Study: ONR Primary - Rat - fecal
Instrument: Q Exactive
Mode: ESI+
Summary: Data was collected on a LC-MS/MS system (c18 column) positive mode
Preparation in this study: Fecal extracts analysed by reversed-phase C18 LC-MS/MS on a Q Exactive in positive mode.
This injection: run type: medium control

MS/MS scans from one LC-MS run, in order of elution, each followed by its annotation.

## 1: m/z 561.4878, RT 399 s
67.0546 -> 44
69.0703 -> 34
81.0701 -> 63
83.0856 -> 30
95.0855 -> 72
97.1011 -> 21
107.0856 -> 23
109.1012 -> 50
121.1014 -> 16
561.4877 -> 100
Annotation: Composition C36H65O4+; not identified further. Confidence 1.00.
Annotated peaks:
- 67.0546: C5H7+
- 69.0703: C5H9+
- 81.0701: C6H9+
- 83.0856: C6H11+
- 95.0855: C7H11+
- 97.1011: C7H13+
- 107.0856: C8H11+
- 109.1012: C8H13+
- 121.1014: C9H13+
- 561.4877: C36H65O4+ (precursor)

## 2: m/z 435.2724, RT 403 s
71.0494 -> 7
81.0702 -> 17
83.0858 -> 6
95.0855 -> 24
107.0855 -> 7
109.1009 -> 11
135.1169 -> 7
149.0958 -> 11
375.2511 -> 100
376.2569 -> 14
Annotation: C23H40NaO6+; most likely C23H40O6 as [M+Na]+. No structure assigned. Confidence 0.91.
Annotated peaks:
- 71.0494: C4H7O+
- 81.0702: C6H9+
- 83.0858: C6H11+
- 95.0855: C7H11+
- 107.0855: C8H11+
- 109.1009: C8H13+
- 135.1169: C10H15+
- 149.0958: C10H13O+
- 375.2511: C21H36NaO4+
Structure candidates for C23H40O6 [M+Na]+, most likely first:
- 2,4-diacetyloxyheptadec-16-enyl acetate, C=CCCCCCCCCCCCC(CC(COC(C)=O)OC(C)=O)OC(C)=O 0.23
- not listed 0.77

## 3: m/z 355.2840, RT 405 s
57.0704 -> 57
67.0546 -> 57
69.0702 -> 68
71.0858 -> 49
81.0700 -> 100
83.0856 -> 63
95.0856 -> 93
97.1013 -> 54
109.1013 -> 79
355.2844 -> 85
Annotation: C21H39O4+; most likely C21H38O4 as [M+H]+. No structure assigned. Likely class: Fatty Acyls. Confidence 0.94.
Annotated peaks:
- 57.0704: C4H9+
- 67.0546: C5H7+
- 69.0702: C5H9+
- 71.0858: C5H11+
- 81.0700: C6H9+
- 83.0856: C6H11+
- 95.0856: C7H11+
- 97.1013: C7H13+
- 109.1013: C8H13+
- 355.2844: C21H39O4+ (precursor)

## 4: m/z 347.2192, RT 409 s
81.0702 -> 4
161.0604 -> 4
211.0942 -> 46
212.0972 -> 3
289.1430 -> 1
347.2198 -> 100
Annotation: No annotation.

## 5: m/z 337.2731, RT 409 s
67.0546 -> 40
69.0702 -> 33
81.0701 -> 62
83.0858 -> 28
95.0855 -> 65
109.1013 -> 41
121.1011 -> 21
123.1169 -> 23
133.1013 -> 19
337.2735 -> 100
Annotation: Composition C21H37O3+; not identified further. Confidence 1.00.
Annotated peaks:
- 67.0546: C5H7+
- 69.0702: C5H9+
- 81.0701: C6H9+
- 83.0858: C6H11+
- 95.0855: C7H11+
- 109.1013: C8H13+
- 121.1011: C9H13+
- 123.1169: C9H15+
- 133.1013: C10H13+
- 337.2735: C21H37O3+ (precursor)

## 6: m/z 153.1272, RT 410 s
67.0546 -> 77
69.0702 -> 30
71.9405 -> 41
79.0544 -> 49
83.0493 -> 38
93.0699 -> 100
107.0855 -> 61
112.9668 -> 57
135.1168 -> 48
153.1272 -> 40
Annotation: Composition C10H17O+; not identified further. Confidence 1.00.
Annotated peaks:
- 67.0546: C5H7+
- 69.0702: C5H9+
- 79.0544: C6H7+
- 83.0493: C5H7O+
- 93.0699: C7H9+
- 107.0855: C8H11+
- 135.1168: C10H15+
- 153.1272: C10H17O+ (precursor)

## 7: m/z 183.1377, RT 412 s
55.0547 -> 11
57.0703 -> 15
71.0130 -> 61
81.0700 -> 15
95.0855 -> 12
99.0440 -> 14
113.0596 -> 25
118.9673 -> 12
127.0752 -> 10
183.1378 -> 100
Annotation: C11H19O2+; most likely C11H18O2 as [M+H]+. No structure assigned. Confidence 0.96.
Annotated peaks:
- 55.0547: C4H7+
- 57.0703: C4H9+
- 71.0130: C3H3O2+
- 81.0700: C6H9+
- 95.0855: C7H11+
- 99.0440: C5H7O2+
- 113.0596: C6H9O2+
- 127.0752: C7H11O2+
- 183.1378: C11H19O2+ (precursor)
Structure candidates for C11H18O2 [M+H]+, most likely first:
- 2-hexyl-2,3-dihydropyran-4-one, CCCCCCC1CC(=O)C=CO1 0.18
- 4-hexyl-3-hydroxycyclopent-2-en-1-one, CCCCCCC1CC(=O)C=C1O 0.04
- 3-methyl-2-pentyl-2,3-dihydropyran-4-one, CCCCCC1OC=CC(=O)C1C 0.04
- 2-methyl-2-pentyl-3H-pyran-4-one, CCCCCC1(C)CC(=O)C=CO1 0.04
- not listed 0.70

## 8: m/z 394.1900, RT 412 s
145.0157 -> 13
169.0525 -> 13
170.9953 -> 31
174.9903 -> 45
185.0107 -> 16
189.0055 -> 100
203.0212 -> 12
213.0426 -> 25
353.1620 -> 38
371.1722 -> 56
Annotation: Unknown.

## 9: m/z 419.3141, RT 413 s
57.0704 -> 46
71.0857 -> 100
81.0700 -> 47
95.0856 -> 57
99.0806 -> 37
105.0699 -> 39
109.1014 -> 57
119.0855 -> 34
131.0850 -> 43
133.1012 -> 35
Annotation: Tentative composition C26H43O4+. Confidence 0.88.
Annotated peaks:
- 57.0704: C4H9+
- 71.0857: C5H11+
- 81.0700: C6H9+
- 95.0856: C7H11+
- 99.0806: C6H11O+
- 105.0699: C8H9+
- 109.1014: C8H13+
- 119.0855: C9H11+
- 131.0850: C10H11+
- 133.1012: C10H13+

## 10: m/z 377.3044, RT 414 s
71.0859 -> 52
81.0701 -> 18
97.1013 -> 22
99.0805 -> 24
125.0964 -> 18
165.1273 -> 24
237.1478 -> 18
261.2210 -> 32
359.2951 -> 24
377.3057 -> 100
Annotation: Composition C24H41O3+; not identified further. Confidence 0.96.
Annotated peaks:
- 71.0859: C5H11+
- 81.0701: C6H9+
- 97.1013: C7H13+
- 99.0805: C6H11O+
- 125.0964: C8H13O+
- 165.1273: C11H17O+
- 237.1478: C14H21O3+
- 261.2210: C18H29O+
- 359.2951: C24H39O2+
- 377.3057: C24H41O3+ (precursor)

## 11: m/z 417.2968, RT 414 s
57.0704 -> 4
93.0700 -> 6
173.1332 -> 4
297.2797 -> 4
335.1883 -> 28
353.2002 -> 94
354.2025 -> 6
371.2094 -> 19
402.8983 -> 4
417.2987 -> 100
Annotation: No annotation.

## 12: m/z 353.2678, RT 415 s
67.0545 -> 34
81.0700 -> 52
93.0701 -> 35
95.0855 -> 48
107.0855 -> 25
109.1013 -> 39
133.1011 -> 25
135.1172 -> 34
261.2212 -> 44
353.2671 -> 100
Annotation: Lipid MG 18:3 (C21H36O4, [M+H]+); chains and positions are not fixed. Confidence 0.91.
Annotated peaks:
- 67.0545: C5H7+
- 81.0700: C6H9+
- 93.0701: C7H9+
- 95.0855: C7H11+
- 107.0855: C8H11+
- 109.1013: C8H13+
- 133.1011: C10H13+
- 135.1172: C10H15+
- 261.2212: C18H29O+
- 353.2671: C21H37O4+ (precursor)

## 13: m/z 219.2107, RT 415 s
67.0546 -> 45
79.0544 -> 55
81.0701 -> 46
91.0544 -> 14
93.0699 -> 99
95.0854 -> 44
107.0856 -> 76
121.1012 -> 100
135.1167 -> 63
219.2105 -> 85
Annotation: Composition C16H27+; not identified further. Confidence 1.00.
Annotated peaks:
- 67.0546: C5H7+
- 79.0544: C6H7+
- 81.0701: C6H9+
- 91.0544: C7H7+
- 93.0699: C7H9+
- 95.0854: C7H11+
- 107.0856: C8H11+
- 121.1012: C9H13+
- 135.1167: C10H15+
- 219.2105: C16H27+ (precursor)

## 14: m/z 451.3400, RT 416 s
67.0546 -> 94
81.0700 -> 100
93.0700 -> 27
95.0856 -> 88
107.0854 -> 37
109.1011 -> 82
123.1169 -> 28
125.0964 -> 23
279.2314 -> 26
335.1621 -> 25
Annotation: Composition C27H47O5+; not identified further. Confidence 0.98.
Annotated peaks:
- 67.0546: C5H7+
- 81.0700: C6H9+
- 93.0700: C7H9+
- 95.0856: C7H11+
- 107.0854: C8H11+
- 109.1011: C8H13+
- 123.1169: C9H15+
- 125.0964: C8H13O+
- 279.2314: C18H31O2+

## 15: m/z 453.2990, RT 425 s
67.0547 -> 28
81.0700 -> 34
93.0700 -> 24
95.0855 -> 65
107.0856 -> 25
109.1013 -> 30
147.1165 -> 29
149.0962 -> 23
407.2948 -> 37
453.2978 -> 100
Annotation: Composition C29H41O4+; not identified further. Confidence 0.98.
Annotated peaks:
- 67.0547: C5H7+
- 81.0700: C6H9+
- 93.0700: C7H9+
- 95.0855: C7H11+
- 107.0856: C8H11+
- 109.1013: C8H13+
- 147.1165: C11H15+
- 149.0962: C10H13O+
- 407.2948: C28H39O2+
- 453.2978: C29H41O4+ (precursor)

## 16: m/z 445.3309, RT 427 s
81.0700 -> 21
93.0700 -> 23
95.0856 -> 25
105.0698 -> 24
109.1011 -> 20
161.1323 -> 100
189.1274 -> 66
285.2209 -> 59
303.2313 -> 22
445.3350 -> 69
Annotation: No annotation.

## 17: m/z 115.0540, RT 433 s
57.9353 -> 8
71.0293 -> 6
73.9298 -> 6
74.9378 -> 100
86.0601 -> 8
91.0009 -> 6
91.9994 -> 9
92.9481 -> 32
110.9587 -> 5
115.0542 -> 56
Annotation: No annotation.

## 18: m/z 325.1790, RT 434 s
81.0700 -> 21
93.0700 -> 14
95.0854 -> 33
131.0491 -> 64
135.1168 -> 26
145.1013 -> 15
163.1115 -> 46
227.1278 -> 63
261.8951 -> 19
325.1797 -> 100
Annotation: Composition C21H25O3+; not identified further. Confidence 0.93.
Annotated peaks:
- 81.0700: C6H9+
- 93.0700: C7H9+
- 95.0854: C7H11+
- 131.0491: C9H7O+
- 135.1168: C10H15+
- 145.1013: C11H13+
- 163.1115: C11H15O+
- 325.1797: C21H25O3+ (precursor)

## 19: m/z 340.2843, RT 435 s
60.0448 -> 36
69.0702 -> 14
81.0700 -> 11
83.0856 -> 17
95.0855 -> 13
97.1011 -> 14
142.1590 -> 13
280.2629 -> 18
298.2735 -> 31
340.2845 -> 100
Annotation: C20H38NO3+; most likely C20H37NO3 as [M+H]+. No structure assigned. Likely class: Fatty Acyls. Confidence 0.80.
Annotated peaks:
- 60.0448: C2H6NO+
- 69.0702: C5H9+
- 81.0700: C6H9+
- 83.0856: C6H11+
- 95.0855: C7H11+
- 97.1011: C7H13+
- 142.1590: C9H20N+
- 280.2629: C18H34NO+
- 298.2735: C18H36NO2+
- 340.2845: C20H38NO3+ (precursor)

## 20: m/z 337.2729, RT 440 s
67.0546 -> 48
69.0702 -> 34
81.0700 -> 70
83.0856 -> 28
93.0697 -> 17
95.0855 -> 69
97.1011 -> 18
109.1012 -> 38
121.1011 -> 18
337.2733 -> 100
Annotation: Composition C21H37O3+; not identified further. Confidence 1.00.
Annotated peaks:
- 67.0546: C5H7+
- 69.0702: C5H9+
- 81.0700: C6H9+
- 83.0856: C6H11+
- 93.0697: C7H9+
- 95.0855: C7H11+
- 97.1011: C7H13+
- 109.1012: C8H13+
- 121.1011: C9H13+
- 337.2733: C21H37O3+ (precursor)

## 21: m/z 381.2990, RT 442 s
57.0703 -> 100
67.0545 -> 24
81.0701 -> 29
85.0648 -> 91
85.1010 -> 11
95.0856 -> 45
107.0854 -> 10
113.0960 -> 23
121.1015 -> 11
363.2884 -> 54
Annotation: Composition C23H41O4+; not identified further. Confidence 0.95.
Annotated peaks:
- 57.0703: C4H9+
- 67.0545: C5H7+
- 81.0701: C6H9+
- 85.0648: C5H9O+
- 85.1010: C6H13+
- 95.0856: C7H11+
- 107.0854: C8H11+
- 113.0960: C7H13O+
- 121.1015: C9H13+
- 363.2884: C23H39O3+

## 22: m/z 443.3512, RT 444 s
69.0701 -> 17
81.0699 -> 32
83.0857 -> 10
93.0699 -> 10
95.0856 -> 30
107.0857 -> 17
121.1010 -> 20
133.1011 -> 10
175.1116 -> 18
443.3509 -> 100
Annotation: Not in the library, but it fragments like Oleanolic acid (CC1(C)CCC2(C(=O)O)CCC3(C)C(=CCC4C5(C)CCC(O)C(C)(C)C5CCC43C)C2C1) offset by -14.0157 = -CH2. So [M+H]+ of C29H46O3. Treat the relationship as a lead only.
Annotated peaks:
- 69.0701: C5H9+
- 81.0699: C6H9+
- 83.0857: C6H11+
- 93.0699: C7H9+
- 95.0856: C7H11+
- 107.0857: C8H11+
- 121.1010: C9H13+
- 133.1011: C10H13+
- 175.1116: C12H15O+
- 443.3509: C29H47O3+ (precursor)

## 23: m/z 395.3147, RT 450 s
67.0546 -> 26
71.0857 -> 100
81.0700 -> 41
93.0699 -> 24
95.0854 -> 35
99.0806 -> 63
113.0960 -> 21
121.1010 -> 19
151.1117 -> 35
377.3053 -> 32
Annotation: Composition C24H43O4+; not identified further. Likely class: Fatty Acyls. Confidence 0.94.
Annotated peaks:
- 67.0546: C5H7+
- 71.0857: C5H11+
- 81.0700: C6H9+
- 93.0699: C7H9+
- 95.0854: C7H11+
- 99.0806: C6H11O+
- 113.0960: C7H13O+
- 121.1010: C9H13+
- 151.1117: C10H15O+
- 377.3053: C24H41O3+

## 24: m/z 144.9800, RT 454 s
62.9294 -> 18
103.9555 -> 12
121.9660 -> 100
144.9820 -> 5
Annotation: Unassigned.

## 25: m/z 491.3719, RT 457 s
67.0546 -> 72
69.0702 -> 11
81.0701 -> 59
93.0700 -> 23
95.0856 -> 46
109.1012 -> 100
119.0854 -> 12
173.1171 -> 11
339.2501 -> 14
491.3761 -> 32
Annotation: Composition C30H51O5+; not identified further. Confidence 0.98.
Annotated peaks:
- 67.0546: C5H7+
- 69.0702: C5H9+
- 81.0701: C6H9+
- 93.0700: C7H9+
- 95.0856: C7H11+
- 109.1012: C8H13+
- 119.0854: C9H11+
- 173.1171: C9H17O3+
- 491.3761: C30H51O5+ (precursor)

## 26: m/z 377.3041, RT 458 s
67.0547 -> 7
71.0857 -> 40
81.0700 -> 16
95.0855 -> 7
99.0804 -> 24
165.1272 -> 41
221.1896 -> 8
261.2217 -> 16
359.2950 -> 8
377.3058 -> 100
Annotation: Composition C24H41O3+; not identified further. Confidence 0.92.
Annotated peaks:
- 67.0547: C5H7+
- 71.0857: C5H11+
- 81.0700: C6H9+
- 95.0855: C7H11+
- 99.0804: C6H11O+
- 165.1272: C11H17O+
- 221.1896: C15H25O+
- 261.2217: C18H29O+
- 359.2950: C24H39O2+
- 377.3058: C24H41O3+ (precursor)

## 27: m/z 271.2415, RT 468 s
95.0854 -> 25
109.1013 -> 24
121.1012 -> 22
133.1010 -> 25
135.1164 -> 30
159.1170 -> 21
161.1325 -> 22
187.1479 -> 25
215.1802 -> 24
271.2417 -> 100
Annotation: Composition C20H31+; not identified further. Confidence 1.00.
Annotated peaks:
- 95.0854: C7H11+
- 109.1013: C8H13+
- 121.1012: C9H13+
- 133.1010: C10H13+
- 135.1164: C10H15+
- 159.1170: C12H15+
- 161.1325: C12H17+
- 187.1479: C14H19+
- 215.1802: C16H23+
- 271.2417: C20H31+ (precursor)

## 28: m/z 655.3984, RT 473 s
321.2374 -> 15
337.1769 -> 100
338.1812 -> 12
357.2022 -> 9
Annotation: Not annotated.

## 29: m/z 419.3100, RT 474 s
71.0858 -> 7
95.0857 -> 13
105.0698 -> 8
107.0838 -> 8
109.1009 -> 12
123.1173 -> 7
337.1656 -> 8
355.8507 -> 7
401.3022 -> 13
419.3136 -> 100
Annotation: C21H43N2O6+ fits the precursor and fragments; [M+H]+ of C21H42N2O6. Structure not assigned.
Annotated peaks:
- 71.0858: C5H11+
- 95.0857: C7H11+
- 105.0698: C8H9+
- 109.1009: C8H13+
- 123.1173: C9H15+
- 401.3022: C21H41N2O5+
- 419.3136: C21H43N2O6+ (precursor)

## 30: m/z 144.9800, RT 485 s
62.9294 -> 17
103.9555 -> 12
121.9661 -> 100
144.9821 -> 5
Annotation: No annotation.

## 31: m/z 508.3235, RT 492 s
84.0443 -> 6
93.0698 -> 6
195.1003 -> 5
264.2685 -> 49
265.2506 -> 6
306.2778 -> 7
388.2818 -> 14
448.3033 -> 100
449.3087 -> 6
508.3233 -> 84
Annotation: C26H47NNaO7+; most likely C26H47NO7 as [M+Na]+. No structure assigned. Likely class: Carboxylic acids and derivatives. Confidence 0.96.
Annotated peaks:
- 84.0443: C4H6NO+
- 93.0698: C7H9+
- 264.2685: C18H34N+
- 265.2506: C16H34NaO+
- 388.2818: C22H39NNaO3+
- 448.3033: C24H43NNaO5+
- 508.3233: C26H47NNaO7+ (precursor)
Structure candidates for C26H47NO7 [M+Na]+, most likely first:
- [(2S,3S,4R)-2-acetamido-3,4-diacetyloxyoctadecyl] acetate, CCCCCCCCCCCCCCC(OC(C)=O)C(OC(C)=O)C(COC(C)=O)NC(C)=O 0.33
- CC(=O)NC(COC(C)=O)C(OC(C)=O)C(CCCCCCCCCCCC(C)C)OC(C)=O (in silico) 0.07
- [(2R,3R,6S)-2-acetamido-3,6-diacetyloxyoctadecyl] acetate, CCCCCCCCCCCCC(CCC(OC(C)=O)C(COC(C)=O)NC(C)=O)OC(C)=O 0.05
- not listed 0.55

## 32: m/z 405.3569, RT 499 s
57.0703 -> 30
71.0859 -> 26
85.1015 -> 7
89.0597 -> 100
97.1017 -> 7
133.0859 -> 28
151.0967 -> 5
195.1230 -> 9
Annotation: C23H49O5+; most likely C23H48O5 as [M+H]+. No structure assigned. Likely class: Organooxygen compounds. Confidence 0.98.
Annotated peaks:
- 57.0703: C4H9+
- 71.0859: C5H11+
- 85.1015: C6H13+
- 97.1017: C7H13+
- 151.0967: C6H15O4+
- 195.1230: C8H19O5+
Structure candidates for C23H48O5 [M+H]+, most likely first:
- 2-[2-[2-(2-pentadecoxyethoxy)ethoxy]ethoxy]ethanol, CCCCCCCCCCCCCCCOCCOCCOCCOCCO 0.30
- CC(C)CCCC(C)CCCC(C)CCOCCOCCOCCOCCO 0.04
- not listed 0.66

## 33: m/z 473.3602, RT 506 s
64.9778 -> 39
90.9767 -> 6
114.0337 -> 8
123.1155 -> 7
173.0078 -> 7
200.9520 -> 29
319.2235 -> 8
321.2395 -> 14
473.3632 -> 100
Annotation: No annotation.

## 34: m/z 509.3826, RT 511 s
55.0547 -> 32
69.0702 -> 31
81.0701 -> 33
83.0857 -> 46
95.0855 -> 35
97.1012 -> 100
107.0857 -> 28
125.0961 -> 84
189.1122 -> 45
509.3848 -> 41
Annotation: Tentative composition C30H53O6+. Confidence 0.59.
Annotated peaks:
- 55.0547: C4H7+
- 69.0702: C5H9+
- 81.0701: C6H9+
- 83.0857: C6H11+
- 95.0855: C7H11+
- 97.1012: C7H13+
- 107.0857: C8H11+
- 125.0961: C8H13O+
- 189.1122: C9H17O4+
- 509.3848: C30H53O6+ (precursor)

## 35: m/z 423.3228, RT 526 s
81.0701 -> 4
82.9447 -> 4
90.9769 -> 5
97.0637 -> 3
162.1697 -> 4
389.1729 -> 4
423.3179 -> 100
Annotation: Unknown.

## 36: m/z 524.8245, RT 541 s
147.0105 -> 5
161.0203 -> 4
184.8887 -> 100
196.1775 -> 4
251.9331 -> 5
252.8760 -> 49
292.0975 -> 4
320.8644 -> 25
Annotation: Unassigned.

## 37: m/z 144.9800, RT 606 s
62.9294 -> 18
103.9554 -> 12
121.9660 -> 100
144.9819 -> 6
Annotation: No confident match or formula.

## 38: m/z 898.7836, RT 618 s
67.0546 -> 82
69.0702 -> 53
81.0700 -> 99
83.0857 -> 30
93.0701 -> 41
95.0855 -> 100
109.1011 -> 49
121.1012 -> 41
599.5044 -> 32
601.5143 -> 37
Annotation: C57H104NO6+; most likely C57H100O6 as [M+NH4]+. No structure assigned. Likely class: Glycerolipids. Confidence 0.91.
Annotated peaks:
- 67.0546: C5H7+
- 69.0702: C5H9+
- 81.0700: C6H9+
- 83.0857: C6H11+
- 93.0701: C7H9+
- 95.0855: C7H11+
- 109.1011: C8H13+
- 121.1012: C9H13+
- 599.5044: C39H67O4+
